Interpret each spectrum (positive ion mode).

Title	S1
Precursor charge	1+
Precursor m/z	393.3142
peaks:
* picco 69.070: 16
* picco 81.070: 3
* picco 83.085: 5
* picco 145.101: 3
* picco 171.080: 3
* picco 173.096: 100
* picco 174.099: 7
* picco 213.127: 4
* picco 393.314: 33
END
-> Fragments: 173.096 C12H13O+, 69.070 C5H9+. C28H41O+; most likely C28H40O as [M+H]+. No structure assigned. Likely class: Steroids and steroid derivatives. (p = 0.90). Elutes at 589 s.
Structure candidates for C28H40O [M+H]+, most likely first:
- ergosta-4,6,8,22-tetraen-3-one, CC(C)C(C)C=CC(C)C1CCC2C3=C(CCC21C)C1(C)CCC(=O)C=C1C=C3, p=30%
- Cc1c2c(cc3c1CCC1(C)C3CCC1C(C)C=CC(C)C(C)C)CCC(=O)C2 (in silico), p=3%
- something else, p=67%

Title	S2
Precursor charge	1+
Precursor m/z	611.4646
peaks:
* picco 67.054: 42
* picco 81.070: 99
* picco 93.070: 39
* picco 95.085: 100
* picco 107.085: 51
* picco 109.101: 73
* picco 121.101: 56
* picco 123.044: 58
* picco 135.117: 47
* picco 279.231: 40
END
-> Ion formula probably C39H63O5+. Another ion of the same compound would help confirm this. (p = 0.86). Elutes at 589 s.

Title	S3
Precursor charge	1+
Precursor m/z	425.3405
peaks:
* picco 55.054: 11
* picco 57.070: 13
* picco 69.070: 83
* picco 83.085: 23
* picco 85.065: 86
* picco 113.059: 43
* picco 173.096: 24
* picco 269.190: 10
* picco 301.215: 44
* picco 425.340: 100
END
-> Fragment formulas: 85.065 C5H9O+, 69.070 C5H9+. C29H45O2+; most likely C29H44O2 as [M+H]+. No structure assigned. Likely class: Steroids and steroid derivatives. (p = 0.81). Elutes at 592 s.

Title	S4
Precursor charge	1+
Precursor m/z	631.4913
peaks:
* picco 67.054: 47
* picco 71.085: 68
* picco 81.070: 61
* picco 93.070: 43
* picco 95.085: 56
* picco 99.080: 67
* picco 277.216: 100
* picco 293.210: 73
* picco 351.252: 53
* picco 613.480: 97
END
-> Peaks explained: 613.480 C39H65O5+, 293.210 C18H29O3+, 277.216 C18H29O2+. Ion formula C39H67O6+; adduct and structure open. Likely class: Glycerolipids. (p = 0.97). Elutes at 596 s.

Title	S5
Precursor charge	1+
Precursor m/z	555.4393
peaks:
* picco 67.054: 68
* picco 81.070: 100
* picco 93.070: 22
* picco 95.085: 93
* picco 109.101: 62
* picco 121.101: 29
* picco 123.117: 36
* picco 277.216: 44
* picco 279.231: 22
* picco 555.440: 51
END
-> Ion formula probably C36H59O4+. Another ion of the same compound would help confirm this. (p = 0.64). Elutes at 598 s.

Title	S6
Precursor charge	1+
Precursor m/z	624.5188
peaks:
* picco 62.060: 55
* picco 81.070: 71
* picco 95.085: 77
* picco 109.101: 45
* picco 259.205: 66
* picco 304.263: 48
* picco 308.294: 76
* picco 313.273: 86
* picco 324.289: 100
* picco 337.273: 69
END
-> Assigned ions: 324.289 C20H38NO2+, 313.273 C19H37O3+. Ion formula probably C37H70NO6+. (p = 0.81). Elutes at 598 s.

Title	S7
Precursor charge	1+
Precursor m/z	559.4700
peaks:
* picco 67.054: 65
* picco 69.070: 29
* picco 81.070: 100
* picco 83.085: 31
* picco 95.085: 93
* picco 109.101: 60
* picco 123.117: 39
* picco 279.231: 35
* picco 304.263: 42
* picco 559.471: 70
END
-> Main product ions: 95.085 C7H11+, 81.070 C6H9+. Ion formula probably C36H63O4+. (p = 0.82). Elutes at 600 s.

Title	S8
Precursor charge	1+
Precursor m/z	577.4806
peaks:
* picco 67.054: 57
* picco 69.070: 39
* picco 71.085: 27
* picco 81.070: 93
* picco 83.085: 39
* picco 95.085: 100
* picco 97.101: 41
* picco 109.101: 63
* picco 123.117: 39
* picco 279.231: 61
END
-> Ion formula probably C36H65O5+. Another ion of the same compound would help confirm this. (p = 0.69). Elutes at 600 s.

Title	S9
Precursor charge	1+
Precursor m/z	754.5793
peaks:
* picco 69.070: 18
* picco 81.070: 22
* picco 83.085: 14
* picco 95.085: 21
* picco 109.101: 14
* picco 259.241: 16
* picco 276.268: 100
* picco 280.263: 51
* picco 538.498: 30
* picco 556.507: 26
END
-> C43H80NO9+; most likely C43H79NO9 as [M+H]+. No structure assigned. (p = 0.91). Elutes at 601 s.

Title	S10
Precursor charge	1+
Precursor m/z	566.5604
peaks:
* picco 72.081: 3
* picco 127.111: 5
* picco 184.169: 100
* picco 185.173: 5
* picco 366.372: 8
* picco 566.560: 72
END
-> C35H72N3O2+; most likely C35H71N3O2 as [M+H]+. No structure assigned. Likely class: Fatty Acyls. (p = 0.88). Elutes at 601 s.
Structure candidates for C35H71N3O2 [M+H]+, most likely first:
- CCCCCCCCCCCCCCCCCCCC(=O)NCCCCNCCCNC(=O)CCCCCCC (in silico), p=14%
- something else, p=86%

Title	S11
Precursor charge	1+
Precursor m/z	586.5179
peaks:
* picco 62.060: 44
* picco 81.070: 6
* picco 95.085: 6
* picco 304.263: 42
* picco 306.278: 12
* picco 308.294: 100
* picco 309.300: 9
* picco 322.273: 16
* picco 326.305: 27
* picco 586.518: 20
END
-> Fragment formulas: 326.305 C20H40NO2+, 308.294 C20H38NO+, 304.263 C20H34NO+, 62.060 C2H8NO+. Ion formula probably C38H68NO3+. (p = 0.78). Elutes at 601 s.

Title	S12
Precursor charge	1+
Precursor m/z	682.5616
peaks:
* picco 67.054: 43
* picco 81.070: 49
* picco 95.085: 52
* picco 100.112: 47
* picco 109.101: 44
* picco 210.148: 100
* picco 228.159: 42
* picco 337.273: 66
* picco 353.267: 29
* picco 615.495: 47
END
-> Ion formula C40H76NO7+; adduct and structure open. (p = 0.98). Elutes at 601 s.

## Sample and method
Organism or sample type: Alternaria
Mass spectrometer: Q Exactive
Sample: time: 3 weeks; material: fungal culture extract; extract: ethyl acetate; method: C18 reverse phase, positive ESI, Q Exactive
Dataset: Chemical and Genetic Fungal Diversity
